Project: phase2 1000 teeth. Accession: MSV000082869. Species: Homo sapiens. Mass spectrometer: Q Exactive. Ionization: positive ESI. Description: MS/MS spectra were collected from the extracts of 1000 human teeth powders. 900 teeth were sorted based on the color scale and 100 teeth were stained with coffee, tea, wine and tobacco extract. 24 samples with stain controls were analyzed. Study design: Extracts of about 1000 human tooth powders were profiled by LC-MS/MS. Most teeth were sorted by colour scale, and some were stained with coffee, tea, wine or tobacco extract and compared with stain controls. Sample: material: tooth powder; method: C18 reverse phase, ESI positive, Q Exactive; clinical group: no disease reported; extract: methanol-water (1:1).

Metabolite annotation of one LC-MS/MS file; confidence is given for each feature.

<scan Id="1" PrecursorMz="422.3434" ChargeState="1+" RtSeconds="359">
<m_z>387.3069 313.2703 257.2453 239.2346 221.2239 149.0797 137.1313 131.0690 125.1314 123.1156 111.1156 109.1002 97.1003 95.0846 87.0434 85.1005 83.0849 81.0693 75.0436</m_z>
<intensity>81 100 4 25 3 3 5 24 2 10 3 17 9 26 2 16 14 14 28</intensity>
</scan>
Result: C22H48NO6+; most likely C22H44O6 as [M+NH4]+. No structure assigned. Class: Glycerolipids. (p = 1.00).
Annotated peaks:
- 75.0436 C3H7O2+
- 81.0693 C6H9+
- 83.0849 C6H11+
- 85.1005 C6H13+
- 95.0846 C7H11+
- 97.1003 C7H13+
- 109.1002 C8H13+
- 123.1156 C9H15+
- 131.0690 C6H11O3+
- 137.1313 C10H17+
- 313.2703 C19H37O3+ (loss of C3H11NO3)
- 387.3069 C22H43O5+ (loss of H2O + NH3)
Structure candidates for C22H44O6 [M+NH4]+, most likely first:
- [3-(2,3-dihydroxypropoxy)-2-hydroxypropyl] hexadecanoate, CCCCCCCCCCCCCCCC(=O)OCC(O)COCC(O)CO: 44%
- CC(C)CCCCCCCCCCCCC(=O)OCC(O)COCC(O)CO: 5%
- [2-(2,3-dihydroxypropoxy)-3-hydroxypropyl] hexadecanoate, CCCCCCCCCCCCCCCC(=O)OCC(CO)OCC(O)CO: 4%
- CCCCCCCCCCCCCCCC(=O)OC(CO)COCC(O)CO (in silico): 3%
- not listed: 44%

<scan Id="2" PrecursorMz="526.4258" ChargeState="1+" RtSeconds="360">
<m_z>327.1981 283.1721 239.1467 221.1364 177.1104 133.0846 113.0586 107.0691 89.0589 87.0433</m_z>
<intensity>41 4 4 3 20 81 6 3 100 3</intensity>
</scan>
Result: C27H60NO8+; most likely C27H56O8 as [M+NH4]+. No structure assigned. (p = 0.99).
Annotated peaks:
- 113.0586 C6H9O2+
- 239.1467 C10H23O6+
- 283.1721 C12H27O7+
- 327.1981 C14H31O8+ (loss of C13H29N)
Structure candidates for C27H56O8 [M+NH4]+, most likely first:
- CCCCCCCCCCCCCOCCOCCOCCOCCOCCOCCOCCO: 19%
- CCCCCCCCCCCC(C)OCCOCCOCCOCCOCCOCCOCCO (in silico): 10%
- not listed: 71%

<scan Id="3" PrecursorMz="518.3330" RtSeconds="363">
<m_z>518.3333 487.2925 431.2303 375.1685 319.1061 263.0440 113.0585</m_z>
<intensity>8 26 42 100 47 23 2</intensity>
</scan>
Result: Not annotated.

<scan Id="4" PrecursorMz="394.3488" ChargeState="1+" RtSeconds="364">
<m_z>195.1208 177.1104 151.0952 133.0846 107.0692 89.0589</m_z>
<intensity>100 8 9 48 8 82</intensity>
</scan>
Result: C21H48NO5+; most likely C21H44O5 as [M+NH4]+. No structure assigned. Class: Organooxygen compounds. (p = 0.98).
Annotated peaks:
- 107.0692 C4H11O3+
- 151.0952 C6H15O4+
- 195.1208 C8H19O5+ (loss of C13H29N)
Structure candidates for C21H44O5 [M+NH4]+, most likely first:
- 2-[2-[2-(2-tridecoxyethoxy)ethoxy]ethoxy]ethanol, CCCCCCCCCCCCCOCCOCCOCCOCCO: 13%
- 2-[2-[2-(2-tridecan-7-yloxyethoxy)ethoxy]ethoxy]ethanol, CCCCCCC(CCCCCC)OCCOCCOCCOCCO: 6%
- CCCCCCCCCCCC(C)OCCOCCOCCOCCO (in silico): 4%
- not listed: 77%

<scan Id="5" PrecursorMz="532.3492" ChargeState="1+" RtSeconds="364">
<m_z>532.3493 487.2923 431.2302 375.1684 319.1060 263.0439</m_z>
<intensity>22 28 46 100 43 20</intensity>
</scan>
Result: No confident match or formula.

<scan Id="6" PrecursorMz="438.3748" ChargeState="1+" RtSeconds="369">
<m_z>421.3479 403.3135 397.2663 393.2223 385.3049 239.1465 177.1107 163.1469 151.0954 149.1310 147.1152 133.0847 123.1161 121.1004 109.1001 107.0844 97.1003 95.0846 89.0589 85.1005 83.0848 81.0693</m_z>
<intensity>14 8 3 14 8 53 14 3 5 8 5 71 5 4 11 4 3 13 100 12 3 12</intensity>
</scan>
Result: C23H52NO6+; most likely C23H48O6 as [M+NH4]+. No structure assigned. Class: Organooxygen compounds. (p = 0.94).
Annotated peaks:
- 81.0693 C6H9+
- 85.1005 C6H13+
- 95.0846 C7H11+
- 107.0844 C8H11+
- 109.1001 C8H13+
- 121.1004 C9H13+
- 123.1161 C9H15+
- 147.1152 C11H15+
- 149.1310 C11H17+
- 151.0954 C6H15O4+
- 239.1465 C10H23O6+ (loss of C13H29N)
- 421.3479 C23H49O6+ (loss of NH3)
Structure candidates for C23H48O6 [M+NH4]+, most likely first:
- 2-[2-[2-[2-(2-tridecoxyethoxy)ethoxy]ethoxy]ethoxy]ethanol, CCCCCCCCCCCCCOCCOCCOCCOCCOCCO: 30%
- not listed: 70%

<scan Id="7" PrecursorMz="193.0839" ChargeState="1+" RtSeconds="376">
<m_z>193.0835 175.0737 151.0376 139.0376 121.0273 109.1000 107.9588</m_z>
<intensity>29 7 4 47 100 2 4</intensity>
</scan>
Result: The ion is C11H13O3+. (p = 1.00).
Annotated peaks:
- 121.0273 C7H5O2+ (loss of C4H8O)
- 139.0376 C7H7O3+ (loss of C4H6)
- 151.0376 C8H7O3+ (loss of C3H6)
- 175.0737 C11H11O2+ (loss of H2O)
- 193.0835 precursor

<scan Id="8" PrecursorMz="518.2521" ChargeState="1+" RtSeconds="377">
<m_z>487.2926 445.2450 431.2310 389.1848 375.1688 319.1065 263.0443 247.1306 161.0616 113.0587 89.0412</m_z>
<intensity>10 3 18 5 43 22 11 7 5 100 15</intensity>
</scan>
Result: Unknown.

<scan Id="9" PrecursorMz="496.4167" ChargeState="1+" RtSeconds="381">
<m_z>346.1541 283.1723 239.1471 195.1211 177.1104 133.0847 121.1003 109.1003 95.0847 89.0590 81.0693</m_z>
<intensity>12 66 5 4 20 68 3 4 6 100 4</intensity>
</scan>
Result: C26H58NO7+; most likely C26H54O7 as [M+NH4]+. No structure assigned. Class: Organooxygen compounds. (p = 0.90).
Annotated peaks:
- 95.0847 C7H11+
- 109.1003 C8H13+
- 195.1211 C8H19O5+
- 239.1471 C10H23O6+
- 283.1723 C12H27O7+
Structure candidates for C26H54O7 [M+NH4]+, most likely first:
- 3,6,9,12,15,18-Hexaoxadotriacontan-1-ol, CCCCCCCCCCCCCCOCCOCCOCCOCCOCCOCCO: 30%
- CCCCCCCCCCCCC(C)OCCOCCOCCOCCOCCOCCO (in silico): 7%
- not listed: 63%

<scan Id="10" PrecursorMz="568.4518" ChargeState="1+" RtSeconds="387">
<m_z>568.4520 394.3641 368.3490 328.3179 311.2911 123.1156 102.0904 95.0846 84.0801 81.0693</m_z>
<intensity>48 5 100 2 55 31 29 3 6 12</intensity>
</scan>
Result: The ion is C33H62NO6+. Class: Fatty Acyls. (p = 0.99).
Annotated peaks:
- 81.0693 C6H9+
- 84.0801 C5H10N+
- 102.0904 C5H12NO+
- 123.1156 C9H15+
- 311.2911 C20H39O2+
- 368.3490 C23H46NO2+
- 394.3641 C25H48NO2+ (loss of C8H14O4)
- 568.4520 precursor

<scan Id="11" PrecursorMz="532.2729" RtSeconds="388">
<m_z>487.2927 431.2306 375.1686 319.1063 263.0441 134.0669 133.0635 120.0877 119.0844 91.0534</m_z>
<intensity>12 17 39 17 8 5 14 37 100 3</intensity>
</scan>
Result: Unknown.

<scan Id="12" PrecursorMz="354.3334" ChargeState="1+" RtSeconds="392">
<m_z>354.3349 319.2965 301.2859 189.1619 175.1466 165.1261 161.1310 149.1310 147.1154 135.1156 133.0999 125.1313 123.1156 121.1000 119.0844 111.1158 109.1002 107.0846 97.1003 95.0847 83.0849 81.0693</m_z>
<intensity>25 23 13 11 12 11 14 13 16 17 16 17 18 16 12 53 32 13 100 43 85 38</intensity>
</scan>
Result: The ion is C22H44NO2+. (p = 0.96).
Annotated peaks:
- 81.0693 C6H9+
- 83.0849 C6H11+
- 95.0847 C7H11+
- 97.1003 C7H13+
- 107.0846 C8H11+
- 109.1002 C8H13+
- 111.1158 C8H15+
- 119.0844 C9H11+
- 121.1000 C9H13+
- 123.1156 C9H15+
- 125.1313 C9H17+
- 133.0999 C10H13+
- 135.1156 C10H15+
- 147.1154 C11H15+
- 149.1310 C11H17+
- 161.1310 C12H17+ (loss of C10H27NO2)
- 165.1261 C11H17O+ (loss of C11H27NO)
- 175.1466 C13H19+ (loss of C9H25NO2)
- 189.1619 C14H21+ (loss of C8H23NO2)
- 301.2859 C22H37+ (loss of 2 H2O + NH3)
- 319.2965 C22H39O+ (loss of H2O + NH3)
- 354.3349 precursor

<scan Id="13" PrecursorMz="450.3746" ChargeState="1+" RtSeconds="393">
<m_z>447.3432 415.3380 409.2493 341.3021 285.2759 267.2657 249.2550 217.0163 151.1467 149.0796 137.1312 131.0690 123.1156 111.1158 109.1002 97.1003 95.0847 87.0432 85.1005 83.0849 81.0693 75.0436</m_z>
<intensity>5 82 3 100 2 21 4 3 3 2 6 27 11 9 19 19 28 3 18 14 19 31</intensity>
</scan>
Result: C24H52NO6+; most likely C24H48O6 as [M+NH4]+. No structure assigned. Class: Glycerolipids. (p = 1.00).
Annotated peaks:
- 75.0436 C3H7O2+
- 81.0693 C6H9+
- 83.0849 C6H11+
- 85.1005 C6H13+
- 95.0847 C7H11+
- 97.1003 C7H13+
- 109.1002 C8H13+
- 111.1158 C8H15+
- 123.1156 C9H15+
- 131.0690 C6H11O3+
- 137.1312 C10H17+
- 341.3021 C21H41O3+ (loss of C3H11NO3)
- 415.3380 C24H47O5+ (loss of H2O + NH3)
Structure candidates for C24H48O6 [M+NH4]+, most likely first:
- 3-(2,3-Dihydroxypropoxy)-2-hydroxypropyl stearate, CCCCCCCCCCCCCCCCCC(=O)OCC(O)COCC(O)CO: 49%
- CCCCCCCCCCCCCCCCCC(=O)OC(CO)COCC(O)CO: 9%
- CC(C)CCCCCCCCCCCCCCC(=O)OCC(O)COCC(O)CO: 7%
- [2-(2,3-dihydroxypropoxy)-3-hydroxypropyl] octadecanoate, CCCCCCCCCCCCCCCCCC(=O)OCC(CO)OCC(O)CO: 4%
- not listed: 31%

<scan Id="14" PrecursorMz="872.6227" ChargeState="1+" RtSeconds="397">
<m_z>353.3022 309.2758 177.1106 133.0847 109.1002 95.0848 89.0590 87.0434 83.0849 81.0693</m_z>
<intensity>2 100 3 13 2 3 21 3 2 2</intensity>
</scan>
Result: C44H90NO15+; most likely C44H86O15 as [M+NH4]+. No structure assigned. (p = 0.93).
Annotated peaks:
- 89.0590 C4H9O2+
- 133.0847 C6H13O3+
- 309.2758 C20H37O2+
Structure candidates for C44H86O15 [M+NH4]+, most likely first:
- CCCCCCCCC=CCCCCCCCC(=O)OCCOCCOCCOCCOCCOCCOCCOCCOCCOCCOCCOCCOCCO (in silico): 20%
- not listed: 80%

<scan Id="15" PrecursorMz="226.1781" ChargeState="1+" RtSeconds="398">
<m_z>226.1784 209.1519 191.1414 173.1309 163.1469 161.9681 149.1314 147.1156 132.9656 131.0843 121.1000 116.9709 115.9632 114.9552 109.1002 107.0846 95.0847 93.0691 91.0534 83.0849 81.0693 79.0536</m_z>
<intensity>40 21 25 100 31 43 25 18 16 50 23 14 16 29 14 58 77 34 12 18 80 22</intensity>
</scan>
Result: Level 3: related to the [M+H-H2O]+ ion of Brassylic acid, O=C(O)CCCCCCCCCCCC(=O)O, with +HN -O (-0.9840 Da). Ion formula C13H24NO2+. The scaffold is a hypothesis.
Annotated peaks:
- 79.0536 C6H7+ (loss of C7H17NO2)
- 81.0693 C6H9+ (loss of C7H15NO2)
- 83.0849 C6H11+ (loss of C7H13NO2)
- 91.0534 C7H7+ (loss of C6H17NO2)
- 93.0691 C7H9+ (loss of C6H15NO2)
- 95.0847 C7H11+ (loss of C6H13NO2)
- 107.0846 C8H11+ (loss of C5H13NO2)
- 109.1002 C8H13+ (loss of C5H11NO2)
- 121.1000 C9H13+ (loss of C4H11NO2)
- 131.0843 C10H11+ (loss of C3H13NO2)
- 147.1156 C11H15+ (loss of C2H9NO2)
- 149.1314 C11H17+ (loss of C2H7NO2)
- 163.1469 C12H19+ (loss of CH5NO2)
- 173.1309 C13H17+ (loss of 2 H2O + NH3)
- 191.1414 C13H19O+ (loss of H2O + NH3)
- 209.1519 C13H21O2+ (loss of NH3)
- 226.1784 precursor

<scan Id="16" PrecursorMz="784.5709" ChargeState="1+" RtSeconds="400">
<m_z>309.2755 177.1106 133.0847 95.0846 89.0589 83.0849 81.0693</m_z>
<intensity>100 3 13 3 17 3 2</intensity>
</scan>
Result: C40H82NO13+; most likely C40H78O13 as [M+NH4]+. No structure assigned. (p = 0.98).
Annotated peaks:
- 89.0589 C4H9O2+
- 133.0847 C6H13O3+
- 309.2755 C20H37O2+
Structure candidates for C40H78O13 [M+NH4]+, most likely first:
- CCCCCCCCC=CCCCCCCCC(=O)OCCOCCOCCOCCOCCOCCOCCOCCOCCOCCOCCO (in silico): 20%
- not listed: 80%

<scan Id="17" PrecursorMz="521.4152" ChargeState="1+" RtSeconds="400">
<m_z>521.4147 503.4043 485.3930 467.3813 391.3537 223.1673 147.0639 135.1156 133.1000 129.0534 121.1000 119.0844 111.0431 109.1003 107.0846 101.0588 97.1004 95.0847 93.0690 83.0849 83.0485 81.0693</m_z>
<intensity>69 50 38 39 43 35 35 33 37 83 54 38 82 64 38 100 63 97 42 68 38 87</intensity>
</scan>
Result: C32H57O5+; most likely C32H56O5 as [M+H]+. No structure assigned. (p = 0.72).
Annotated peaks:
- 81.0693 C6H9+
- 83.0485 C5H7O+
- 83.0849 C6H11+
- 93.0690 C7H9+
- 95.0847 C7H11+
- 97.1004 C7H13+
- 101.0588 C5H9O2+
- 107.0846 C8H11+
- 109.1003 C8H13+
- 111.0431 C6H7O2+
- 119.0844 C9H11+
- 121.1000 C9H13+
- 129.0534 C6H9O3+
- 133.1000 C10H13+
- 135.1156 C10H15+
- 147.0639 C6H11O4+
- 223.1673 C14H23O2+
- 391.3537 C26H47O2+ (loss of C6H10O3)
- 485.3930 C32H53O3+ (loss of 2 H2O)
- 503.4043 C32H55O4+ (loss of H2O)
- 521.4147 precursor

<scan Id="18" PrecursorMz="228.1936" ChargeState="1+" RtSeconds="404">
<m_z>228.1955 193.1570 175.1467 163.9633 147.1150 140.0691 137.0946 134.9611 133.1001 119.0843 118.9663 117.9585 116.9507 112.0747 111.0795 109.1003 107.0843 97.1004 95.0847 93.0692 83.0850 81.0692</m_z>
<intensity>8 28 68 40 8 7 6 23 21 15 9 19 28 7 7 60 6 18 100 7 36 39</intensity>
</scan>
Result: The ion is C13H26NO2+. (p = 0.99).
Annotated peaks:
- 81.0692 C6H9+ (loss of C7H17NO2)
- 83.0850 C6H11+ (loss of C7H15NO2)
- 93.0692 C7H9+ (loss of C6H17NO2)
- 95.0847 C7H11+ (loss of C6H15NO2)
- 97.1004 C7H13+ (loss of C6H13NO2)
- 107.0843 C8H11+ (loss of C5H15NO2)
- 109.1003 C8H13+ (loss of C5H13NO2)
- 111.0795 C7H11O+ (loss of C6H15NO)
- 112.0747 C6H10NO+ (loss of C7H16O)
- 119.0843 C9H11+ (loss of C4H15NO2)
- 133.1001 C10H13+ (loss of C3H13NO2)
- 147.1150 C11H15+ (loss of C2H11NO2)
- 175.1467 C13H19+ (loss of 2 H2O + NH3)
- 193.1570 C13H21O+ (loss of H2O + NH3)
- 228.1955 precursor

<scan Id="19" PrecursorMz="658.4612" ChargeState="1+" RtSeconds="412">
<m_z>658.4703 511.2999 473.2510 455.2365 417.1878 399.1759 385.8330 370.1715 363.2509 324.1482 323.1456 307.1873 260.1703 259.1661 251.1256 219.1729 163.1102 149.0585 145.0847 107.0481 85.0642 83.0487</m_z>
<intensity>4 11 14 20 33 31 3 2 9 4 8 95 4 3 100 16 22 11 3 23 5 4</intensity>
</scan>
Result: C39H64NO7+; most likely C39H60O7 as [M+NH4]+. No structure assigned. (p = 0.92).
Annotated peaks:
- 85.0642 C5H9O+
- 107.0481 C7H7O+
- 149.0585 C9H9O2+
- 163.1102 C11H15O+
- 219.1729 C15H23O+
- 251.1256 C14H19O4+
- 307.1873 C18H27O4+
- 323.1456 C17H23O6+
- 417.1878 C23H29O7+
Structure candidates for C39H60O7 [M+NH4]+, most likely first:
- CC(CO)(COC(=O)CCc1cc(C(C)(C)C)c(O)c(C(C)(C)C)c1)COC(=O)CCc1cc(C(C)(C)C)c(O)c(C(C)(C)C)c1 (in silico): 16%
- not listed: 84%

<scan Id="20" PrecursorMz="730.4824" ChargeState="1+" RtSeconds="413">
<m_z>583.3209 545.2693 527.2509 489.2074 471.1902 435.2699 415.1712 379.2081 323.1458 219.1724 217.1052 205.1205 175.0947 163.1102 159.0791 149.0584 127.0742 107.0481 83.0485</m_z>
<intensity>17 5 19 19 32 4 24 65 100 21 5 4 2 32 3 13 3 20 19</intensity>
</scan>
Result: C42H68NO9+; most likely C42H64O9 as [M+NH4]+. No structure assigned. (p = 0.91).
Annotated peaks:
- 83.0485 C5H7O+
- 107.0481 C7H7O+
- 149.0584 C9H9O2+
- 163.1102 C11H15O+
- 217.1052 C10H17O5+
- 219.1724 C15H23O+
- 323.1458 C17H23O6+
- 379.2081 C21H31O6+
- 415.1712 C23H27O7+
- 489.2074 C26H33O9+
- 545.2693 C30H41O9+ (loss of C12H27N)
Structure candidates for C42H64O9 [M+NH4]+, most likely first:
- CCC(=O)OCC(CO)(COC(=O)CCc1cc(C(C)(C)C)c(O)c(C(C)(C)C)c1)COC(=O)CCc1cc(C(C)(C)C)c(O)c(C(C)(C)C)c1 (in silico): 12%
- CC(C)(C)c1cc(CCC(=O)OCC(CO)(COCC2CO2)COC(=O)CCc2cc(C(C)(C)C)c(O)c(C(C)(C)C)c2)cc(C(C)(C)C)c1O (in silico): 8%
- not listed: 80%

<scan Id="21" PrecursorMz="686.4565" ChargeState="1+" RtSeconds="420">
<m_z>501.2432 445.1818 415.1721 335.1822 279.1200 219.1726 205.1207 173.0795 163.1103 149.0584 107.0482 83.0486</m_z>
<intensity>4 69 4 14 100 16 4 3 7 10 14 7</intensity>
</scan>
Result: C40H64NO8+; most likely C40H60O8 as [M+NH4]+. No structure assigned. Class: Benzene and substituted derivatives. (p = 0.96).
Annotated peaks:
- 83.0486 C5H7O+
- 107.0482 C7H7O+
- 149.0584 C9H9O2+
- 163.1103 C11H15O+
- 219.1726 C15H23O+
- 279.1200 C15H19O5+
- 335.1822 C19H27O5+
- 415.1721 C23H27O7+
- 445.1818 C24H29O8+
- 501.2432 C28H37O8+ (loss of C12H27N)
Structure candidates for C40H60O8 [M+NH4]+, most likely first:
- CC(C)(C)c1cc(CCC(=O)OCC2(COC(=O)CCc3cc(C(C)(C)C)c(O)c(C(C)(C)C)c3)COCOC2)cc(C(C)(C)C)c1O (in silico): 19%
- CC(COC=O)(COC(=O)CCc1cc(C(C)(C)C)c(O)c(C(C)(C)C)c1)COC(=O)CCc1cc(C(C)(C)C)c(O)c(C(C)(C)C)c1: 5%
- not listed: 76%

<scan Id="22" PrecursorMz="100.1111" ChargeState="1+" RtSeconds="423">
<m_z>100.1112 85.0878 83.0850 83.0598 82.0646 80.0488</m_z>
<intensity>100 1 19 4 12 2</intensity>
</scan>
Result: The ion is C6H14N+. (p = 1.00).
Annotated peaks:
- 83.0850 C6H11+ (loss of NH3)
- 100.1112 precursor

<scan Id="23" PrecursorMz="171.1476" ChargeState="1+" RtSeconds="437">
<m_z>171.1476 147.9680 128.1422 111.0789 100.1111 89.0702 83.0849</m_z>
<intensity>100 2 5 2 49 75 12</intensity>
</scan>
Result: C9H19N2O+; most likely C9H18N2O as [M+H]+. No structure assigned. (p = 0.98).
Annotated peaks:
- 83.0849 C6H11+ (loss of C3H8N2O)
- 89.0702 C3H9N2O+ (loss of C6H10)
- 100.1111 C6H14N+ (loss of C3H5NO)
- 128.1422 C8H18N+ (loss of HNCO)
- 171.1476 precursor
Structure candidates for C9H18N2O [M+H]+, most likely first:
- 1-Cyclohexyl-3-ethylurea, CCNC(=O)NC1CCCCC1: 24%
- 2-amino-N-cyclohexylpropanamide, CC(N)C(=O)NC1CCCCC1: 7%
- not listed: 69%

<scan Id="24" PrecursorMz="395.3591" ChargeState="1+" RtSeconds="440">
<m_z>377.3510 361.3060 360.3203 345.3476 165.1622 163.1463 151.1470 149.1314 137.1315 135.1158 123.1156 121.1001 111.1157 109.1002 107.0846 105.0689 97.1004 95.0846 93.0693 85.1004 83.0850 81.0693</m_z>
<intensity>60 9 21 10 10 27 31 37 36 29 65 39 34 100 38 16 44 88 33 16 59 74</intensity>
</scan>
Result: Ion formula probably C24H47N2O2+. (p = 0.82).
Annotated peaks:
- 81.0693 C6H9+
- 83.0850 C6H11+
- 85.1004 C6H13+
- 93.0693 C7H9+
- 95.0846 C7H11+
- 97.1004 C7H13+
- 105.0689 C8H9+
- 107.0846 C8H11+
- 109.1002 C8H13+
- 111.1157 C8H15+
- 121.1001 C9H13+
- 123.1156 C9H15+
- 135.1158 C10H15+
- 137.1315 C10H17+
- 149.1314 C11H17+
- 151.1470 C11H19+
- 163.1463 C12H19+
- 165.1622 C12H21+

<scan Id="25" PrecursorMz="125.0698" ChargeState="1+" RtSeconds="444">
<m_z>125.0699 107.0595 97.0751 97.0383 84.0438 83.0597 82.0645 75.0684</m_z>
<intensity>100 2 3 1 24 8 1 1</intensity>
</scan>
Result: The ion is C6H9N2O+. (p = 1.00).
Annotated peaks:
- 82.0645 C5H8N+ (loss of HNCO)
- 83.0597 C4H7N2+ (loss of C2H2O)
- 84.0438 C4H6NO+ (loss of C2H3N)
- 97.0751 C5H9N2+ (loss of CO)
- 107.0595 C6H7N2+ (loss of H2O)
- 125.0699 precursor
